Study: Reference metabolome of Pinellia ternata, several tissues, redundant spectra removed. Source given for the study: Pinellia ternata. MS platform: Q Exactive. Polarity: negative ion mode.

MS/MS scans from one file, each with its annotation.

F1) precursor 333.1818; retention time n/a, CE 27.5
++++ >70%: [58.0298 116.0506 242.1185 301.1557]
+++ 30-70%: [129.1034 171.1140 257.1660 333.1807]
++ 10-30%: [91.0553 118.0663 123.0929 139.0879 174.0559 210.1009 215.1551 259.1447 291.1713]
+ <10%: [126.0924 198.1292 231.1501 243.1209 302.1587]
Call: Ion formula C18H25N2O4-; adduct and structure open. Likely class: Carboxylic acids and derivatives.
Annotated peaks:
- 333.1807 C18H25N2O4- precursor
- 301.1557 C17H21N2O3-
- 291.1713 C16H23N2O3-
- 259.1447 C15H19N2O2-
- 257.1660 C16H21N2O-
- 242.1185 C15H16NO2-
- 231.1501 C14H19N2O-
- 215.1551 C14H19N2-
- 210.1009 C10H14N2O3-•
- 198.1292 C14H16N-
- 174.0559 C10H8NO2-
- 171.1140 C8H15N2O2-
- 139.0879 C7H11N2O-
- 129.1034 C6H13N2O-
- 126.0924 C7H12NO-
- 123.0929 C7H11N2-
- 118.0663 C8H8N-
- 116.0506 C8H6N-
- 91.0553 C7H7-
- 58.0298 C2H4NO-

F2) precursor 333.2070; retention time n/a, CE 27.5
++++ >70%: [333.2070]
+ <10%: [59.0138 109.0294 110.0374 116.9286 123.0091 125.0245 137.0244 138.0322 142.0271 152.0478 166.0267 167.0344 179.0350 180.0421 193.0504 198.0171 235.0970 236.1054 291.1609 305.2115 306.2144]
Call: Likely formula C20H30O4 ([M-H]-, ion C20H29O4-). Likely class: Organooxygen compounds.
Candidates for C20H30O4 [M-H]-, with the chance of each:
- 0.18 CCCCC=CCCCCCCCC1=C(O)C(=O)C(C)=C(O)C1=O (in silico)
- 0.06 CCCCC=CCCCCCCCC1=C(O)C(=O)C=C(OC)C1=O
- 0.03 CCCCCCC=CCCCCCCC1=C(O)C(=O)C=C(O)C1=O
- 0.73 not listed
Annotated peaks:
- 333.2070 C20H29O4- precursor
- 305.2115 C19H29O3-
- 291.1609 C17H23O4-
- 236.1054 C13H16O4-•
- 235.0970 C13H15O4-
- 193.0504 C10H9O4-
- 180.0421 C9H8O4-•
- 179.0350 C9H7O4-
- 167.0344 C8H7O4-
- 166.0267 C8H6O4-•
- 152.0478 C8H8O3-•
- 142.0271 C6H6O4-•
- 138.0322 C7H6O3-•
- 137.0244 C7H5O3-
- 125.0245 C6H5O3-
- 110.0374 C6H6O2-•
- 109.0294 C6H5O2-
- 59.0138 C2H3O2-

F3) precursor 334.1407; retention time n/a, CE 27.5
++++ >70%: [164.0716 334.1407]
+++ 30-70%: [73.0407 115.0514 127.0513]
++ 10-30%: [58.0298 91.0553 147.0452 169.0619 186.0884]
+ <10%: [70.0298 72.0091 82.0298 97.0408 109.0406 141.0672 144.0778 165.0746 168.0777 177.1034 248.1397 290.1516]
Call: Likely formula C16H21N3O5 ([M-H]-, ion C16H20N3O5-). Likely class: Carboxylic acids and derivatives.
Candidates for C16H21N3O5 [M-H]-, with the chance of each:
- 0.12 CC(=O)NC(CCC(N)=O)C(=O)NC(Cc1ccccc1)C(=O)O (in silico)
- 0.88 not listed
Annotated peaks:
- 334.1407 C16H20N3O5- precursor
- 290.1516 C15H20N3O3-
- 186.0884 C7H12N3O3-
- 177.1034 C10H13N2O-
- 169.0619 C7H9N2O3-
- 168.0777 C7H10N3O2-
- 164.0716 C9H10NO2-
- 147.0452 C9H7O2-
- 144.0778 C5H10N3O2-
- 141.0672 C6H9N2O2-
- 127.0513 C5H7N2O2-
- 115.0514 C4H7N2O2-
- 109.0406 C5H5N2O-
- 97.0408 C4H5N2O-
- 91.0553 C7H7-
- 82.0298 C4H4NO-
- 73.0407 C2H5N2O-
- 72.0091 C2H2NO2-
- 70.0298 C3H4NO-
- 58.0298 C2H4NO-

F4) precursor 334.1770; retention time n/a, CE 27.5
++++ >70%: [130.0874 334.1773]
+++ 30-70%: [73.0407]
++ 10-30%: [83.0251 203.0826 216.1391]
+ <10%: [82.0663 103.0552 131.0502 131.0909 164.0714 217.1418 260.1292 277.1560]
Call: Ion formula C17H24N3O4-; adduct and structure open.
Annotated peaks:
- 334.1773 C17H24N3O4- precursor
- 216.1391 C14H18NO-
- 203.0826 C11H11N2O2-
- 131.0502 C9H7O-
- 130.0874 C6H12NO2-
- 83.0251 C3H3N2O-
- 82.0663 C5H8N-
- 73.0407 C2H5N2O-

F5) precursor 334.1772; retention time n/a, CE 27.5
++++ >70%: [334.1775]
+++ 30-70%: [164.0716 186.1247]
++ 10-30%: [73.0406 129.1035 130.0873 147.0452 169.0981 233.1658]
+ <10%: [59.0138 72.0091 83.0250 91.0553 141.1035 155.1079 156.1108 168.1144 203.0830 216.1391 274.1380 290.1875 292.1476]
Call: Ion formula C17H24N3O4-; adduct and structure open.
Annotated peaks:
- 334.1775 C17H24N3O4- precursor
- 290.1875 C16H24N3O2-
- 233.1658 C14H21N2O-
- 216.1391 C14H18NO-
- 203.0830 C11H11N2O2-
- 186.1247 C8H16N3O2-
- 169.0981 C8H13N2O2-
- 168.1144 C8H14N3O-
- 164.0716 C9H10NO2-
- 155.1079 C9H15O2-
- 147.0452 C9H7O2-
- 141.1035 C7H13N2O-
- 130.0873 C6H12NO2-
- 129.1035 C6H13N2O-
- 91.0553 C7H7-
- 83.0250 C3H3N2O-
- 73.0406 C2H5N2O-
- 72.0091 C2H2NO2-
- 59.0138 C2H3O2-

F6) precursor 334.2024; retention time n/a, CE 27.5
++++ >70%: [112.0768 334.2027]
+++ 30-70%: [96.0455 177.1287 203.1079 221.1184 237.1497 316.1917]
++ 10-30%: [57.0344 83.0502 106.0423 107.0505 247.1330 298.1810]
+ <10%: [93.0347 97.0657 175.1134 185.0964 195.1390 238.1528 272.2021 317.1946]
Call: Likely formula C19H29NO4 ([M-H]-, ion C19H28NO4-).
Annotated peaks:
- 334.2027 C19H28NO4- precursor
- 316.1917 C19H26NO3-
- 298.1810 C19H24NO2-
- 272.2021 C18H26NO-
- 237.1497 C14H21O3-
- 221.1184 C13H17O3-
- 203.1079 C13H15O2-
- 195.1390 C12H19O2-
- 177.1287 C12H17O-
- 175.1134 C12H15O-
- 112.0768 C6H10NO-
- 107.0505 C7H7O-
- 106.0423 C7H6O-•
- 97.0657 C6H9O-
- 96.0455 C5H6NO-
- 93.0347 C6H5O-
- 83.0502 C5H7O-
- 57.0344 C3H5O-

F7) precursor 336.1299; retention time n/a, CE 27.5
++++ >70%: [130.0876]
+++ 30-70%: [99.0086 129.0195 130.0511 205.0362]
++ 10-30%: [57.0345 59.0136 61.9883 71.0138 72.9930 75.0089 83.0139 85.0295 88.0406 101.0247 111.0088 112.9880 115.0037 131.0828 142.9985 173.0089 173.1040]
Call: Level 4: C13H22NO9-.
Annotated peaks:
- 205.0362 C7H9O7-
- 173.0089 C6H5O6-
- 142.9985 C5H3O5-
- 130.0876 C6H12NO2-
- 130.0511 C5H8NO3-
- 129.0195 C5H5O4-
- 115.0037 C4H3O4-
- 112.9880 C4HO4-
- 111.0088 C5H3O3-
- 101.0247 C4H5O3-
- 99.0086 C4H3O3-
- 88.0406 C3H6NO2-
- 85.0295 C4H5O2-
- 83.0139 C4H3O2-
- 75.0089 C2H3O3-
- 72.9930 C2HO3-
- 71.0138 C3H3O2-
- 59.0136 C2H3O2-
- 57.0345 C3H5O-

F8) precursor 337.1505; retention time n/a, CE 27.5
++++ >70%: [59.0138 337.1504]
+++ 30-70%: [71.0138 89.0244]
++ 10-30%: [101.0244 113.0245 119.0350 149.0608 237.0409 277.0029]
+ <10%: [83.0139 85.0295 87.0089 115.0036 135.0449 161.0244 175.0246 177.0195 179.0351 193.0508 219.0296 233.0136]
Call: Ion formula C14H25O9-; adduct and structure open.
Annotated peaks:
- 337.1504 C14H25O9- precursor
- 161.0244 C9H5O3-
- 149.0608 C9H9O2-
- 135.0449 C8H7O2-
- 119.0350 C4H7O4-
- 115.0036 C4H3O4-
- 113.0245 C5H5O3-
- 101.0244 C4H5O3-
- 89.0244 C3H5O3-
- 85.0295 C4H5O2-
- 71.0138 C3H3O2-
- 59.0138 C2H3O2-

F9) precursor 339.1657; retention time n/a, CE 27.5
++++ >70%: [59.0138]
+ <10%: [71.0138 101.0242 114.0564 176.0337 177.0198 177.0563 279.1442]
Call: Likely formula C12H24O7 ([M+CH3COO]-, ion C14H27O9-).
Annotated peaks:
- 177.0563 C10H9O3-
- 59.0138 C2H3O2-

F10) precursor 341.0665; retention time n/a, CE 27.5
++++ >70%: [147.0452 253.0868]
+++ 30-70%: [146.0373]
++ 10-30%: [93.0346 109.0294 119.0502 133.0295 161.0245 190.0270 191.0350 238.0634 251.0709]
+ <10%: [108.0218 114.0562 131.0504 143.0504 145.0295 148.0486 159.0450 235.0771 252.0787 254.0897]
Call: Likely formula C18H14O7 ([M-H]-, ion C18H13O7-).
Annotated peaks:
- 253.0868 C16H13O3-
- 251.0709 C16H11O3-
- 238.0634 C15H10O3-•
- 235.0771 C16H11O2-
- 191.0350 C10H7O4-
- 190.0270 C10H6O4-•
- 161.0245 C9H5O3-
- 159.0450 C10H7O2-
- 147.0452 C9H7O2-
- 146.0373 C9H6O2-•
- 145.0295 C9H5O2-
- 143.0504 C10H7O-
- 133.0295 C8H5O2-
- 131.0504 C9H7O-
- 119.0502 C8H7O-
- 109.0294 C6H5O2-
- 93.0346 C6H5O-

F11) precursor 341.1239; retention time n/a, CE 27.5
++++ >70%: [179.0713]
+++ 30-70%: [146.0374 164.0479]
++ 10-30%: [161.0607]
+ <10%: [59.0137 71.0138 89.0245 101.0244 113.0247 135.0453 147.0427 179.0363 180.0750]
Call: Likely formula C16H22O8 ([M-H]-, ion C16H21O8-). Likely class: Organooxygen compounds.
Candidates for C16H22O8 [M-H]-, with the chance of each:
- 0.11 Sphalleroside A, C=CCc1cc(O)c(OC)c(OC2OC(CO)C(O)C(O)C2O)c1
- 0.06 C=CCc1cc(O)c(OC2OC(CO)C(O)C(O)C2O)c(OC)c1 (in silico)
- 0.06 coniferin, COc1cc(C=CCO)ccc1OC1OC(CO)C(O)C(O)C1O
- 0.05 C=CCc1cc(OC)c(O)c(OC2OC(CO)C(O)C(O)C2O)c1 (in silico)
- 0.72 not listed
Annotated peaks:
- 179.0713 C10H11O3-
- 164.0479 C9H8O3-•
- 161.0607 C10H9O2-
- 146.0374 C9H6O2-•
- 135.0453 C8H7O2-
- 89.0245 C3H5O3-
- 71.0138 C3H3O2-
- 59.0137 C2H3O2-

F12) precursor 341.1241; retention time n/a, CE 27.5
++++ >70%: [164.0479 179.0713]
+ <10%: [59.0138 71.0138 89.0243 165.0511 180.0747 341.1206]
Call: Likely formula C16H22O8 ([M-H]-, ion C16H21O8-). Likely class: Organooxygen compounds.
Candidates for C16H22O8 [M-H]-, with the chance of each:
- 0.11 Sphalleroside A, C=CCc1cc(O)c(OC)c(OC2OC(CO)C(O)C(O)C2O)c1
- 0.06 C=CCc1cc(O)c(OC2OC(CO)C(O)C(O)C2O)c(OC)c1 (in silico)
- 0.06 coniferin, COc1cc(C=CCO)ccc1OC1OC(CO)C(O)C(O)C1O
- 0.05 C=CCc1cc(OC)c(O)c(OC2OC(CO)C(O)C(O)C2O)c1 (in silico)
- 0.72 not listed
Annotated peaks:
- 341.1206 C16H21O8- precursor
- 179.0713 C10H11O3-
- 164.0479 C9H8O3-•
- 59.0138 C2H3O2-

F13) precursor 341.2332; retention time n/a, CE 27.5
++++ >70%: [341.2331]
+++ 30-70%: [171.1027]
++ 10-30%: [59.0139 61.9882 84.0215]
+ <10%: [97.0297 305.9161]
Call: Ion formula C19H33O5-; adduct and structure open. Likely class: Fatty Acyls.
Annotated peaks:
- 341.2331 C19H33O5- precursor
- 171.1027 C9H15O3-
- 97.0297 C5H5O2-
- 59.0139 C2H3O2-

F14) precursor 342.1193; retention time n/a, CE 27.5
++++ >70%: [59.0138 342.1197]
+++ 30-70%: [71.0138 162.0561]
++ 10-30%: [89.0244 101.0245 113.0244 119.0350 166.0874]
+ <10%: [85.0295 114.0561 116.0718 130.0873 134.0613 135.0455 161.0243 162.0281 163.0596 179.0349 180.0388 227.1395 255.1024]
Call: Ion formula C15H20NO8-; adduct and structure open.
Annotated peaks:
- 342.1197 C15H20NO8- precursor
- 179.0349 C9H7O4-
- 166.0874 C9H12NO2-
- 162.0561 C9H8NO2-
- 161.0243 C9H5O3-
- 135.0455 C8H7O2-
- 134.0613 C8H8NO-
- 130.0873 C6H12NO2-
- 119.0350 C4H7O4-
- 116.0718 C5H10NO2-
- 114.0561 C5H8NO2-
- 113.0244 C5H5O3-
- 101.0245 C4H5O3-
- 89.0244 C3H5O3-
- 85.0295 C4H5O2-
- 71.0138 C3H3O2-
- 59.0138 C2H3O2-

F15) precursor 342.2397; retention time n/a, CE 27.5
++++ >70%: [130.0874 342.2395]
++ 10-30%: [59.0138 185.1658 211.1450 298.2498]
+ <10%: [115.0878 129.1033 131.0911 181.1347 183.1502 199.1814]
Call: Likely formula C17H33N3O4 ([M-H]-, ion C17H32N3O4-). Likely class: Polypeptides.
Annotated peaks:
- 342.2395 C17H32N3O4- precursor
- 298.2498 C16H32N3O2-
- 211.1450 C11H19N2O2-
- 185.1658 C10H21N2O-
- 183.1502 C10H19N2O-
- 130.0874 C6H12NO2-
- 129.1033 C6H13N2O-
- 59.0138 C2H3O2-

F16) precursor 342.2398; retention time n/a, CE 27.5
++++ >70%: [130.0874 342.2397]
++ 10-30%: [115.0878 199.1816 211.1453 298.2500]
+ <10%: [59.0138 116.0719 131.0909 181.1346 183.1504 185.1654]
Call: Likely formula C17H33N3O4 ([M-H]-, ion C17H32N3O4-). Likely class: Polypeptides.
Annotated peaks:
- 342.2397 C17H32N3O4- precursor
- 298.2500 C16H32N3O2-
- 211.1453 C11H19N2O2-
- 199.1816 C11H23N2O-
- 183.1504 C10H19N2O-
- 181.1346 C10H17N2O-
- 130.0874 C6H12NO2-
- 116.0719 C5H10NO2-
- 115.0878 C5H11N2O-
- 59.0138 C2H3O2-

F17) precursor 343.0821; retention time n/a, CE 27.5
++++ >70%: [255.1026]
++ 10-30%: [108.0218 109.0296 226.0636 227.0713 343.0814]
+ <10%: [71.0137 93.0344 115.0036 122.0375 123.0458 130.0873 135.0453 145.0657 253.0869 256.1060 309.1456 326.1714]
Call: Likely formula C18H16O7 ([M-H]-, ion C18H15O7-).
Annotated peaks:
- 343.0814 C18H15O7- precursor
- 255.1026 C16H15O3-
- 227.0713 C14H11O3-
- 226.0636 C14H10O3-•
- 115.0036 C4H3O4-
- 109.0296 C6H5O2-
- 108.0218 C6H4O2-•

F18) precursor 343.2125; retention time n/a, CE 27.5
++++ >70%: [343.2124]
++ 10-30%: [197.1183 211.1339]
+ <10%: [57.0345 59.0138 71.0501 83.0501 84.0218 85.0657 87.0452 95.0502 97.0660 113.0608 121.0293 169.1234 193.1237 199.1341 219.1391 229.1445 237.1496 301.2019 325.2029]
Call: Likely formula C18H32O6 ([M-H]-, ion C18H31O6-).
Annotated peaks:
- 343.2124 C18H31O6- precursor
- 325.2029 C18H29O5-
- 301.2019 C16H29O5-
- 237.1496 C14H21O3-
- 229.1445 C12H21O4-
- 211.1339 C12H19O3-
- 199.1341 C11H19O3-
- 197.1183 C11H17O3-
- 193.1237 C12H17O2-
- 169.1234 C10H17O2-
- 121.0293 C7H5O2-
- 113.0608 C6H9O2-
- 97.0660 C6H9O-
- 95.0502 C6H7O-
- 87.0452 C4H7O2-
- 85.0657 C5H9O-
- 83.0501 C5H7O-
- 71.0501 C4H7O-
- 59.0138 C2H3O2-
- 57.0345 C3H5O-

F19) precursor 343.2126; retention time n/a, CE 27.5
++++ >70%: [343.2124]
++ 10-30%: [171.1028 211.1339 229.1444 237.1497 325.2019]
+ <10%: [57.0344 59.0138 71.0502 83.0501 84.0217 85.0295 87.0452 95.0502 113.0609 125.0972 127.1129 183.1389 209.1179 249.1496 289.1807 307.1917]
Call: Ion formula C18H31O6-; adduct and structure open. Likely class: Fatty Acyls.
Annotated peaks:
- 343.2124 C18H31O6- precursor
- 325.2019 C18H29O5-
- 307.1917 C18H27O4-
- 289.1807 C18H25O3-
- 249.1496 C15H21O3-
- 237.1497 C14H21O3-
- 229.1444 C12H21O4-
- 211.1339 C12H19O3-
- 209.1179 C12H17O3-
- 183.1389 C11H19O2-
- 171.1028 C9H15O3-
- 127.1129 C8H15O-
- 125.0972 C8H13O-
- 113.0609 C6H9O2-
- 95.0502 C6H7O-
- 87.0452 C4H7O2-
- 85.0295 C4H5O2-
- 83.0501 C5H7O-
- 71.0502 C4H7O-
- 59.0138 C2H3O2-
- 57.0344 C3H5O-

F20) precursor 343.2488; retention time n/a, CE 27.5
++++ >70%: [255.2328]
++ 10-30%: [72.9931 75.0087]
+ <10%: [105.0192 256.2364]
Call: Likely formula C19H36O5 ([M-H]-, ion C19H35O5-).
Candidates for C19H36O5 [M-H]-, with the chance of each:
- 0.19 2-hexadecanoyloxy-3-hydroxypropanoic acid, CCCCCCCCCCCCCCCC(=O)OC(CO)C(=O)O
- 0.06 2,3-dihydroxypropanoyl hexadecanoate, CCCCCCCCCCCCCCCC(=O)OC(=O)C(O)CO
- 0.03 3-hexadecanoyloxy-2-hydroxypropanoic acid, CCCCCCCCCCCCCCCC(=O)OCC(O)C(=O)O (in silico)
- 0.72 not listed
Annotated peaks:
- 255.2328 C16H31O2-
- 75.0087 C2H3O3-
- 72.9931 C2HO3-
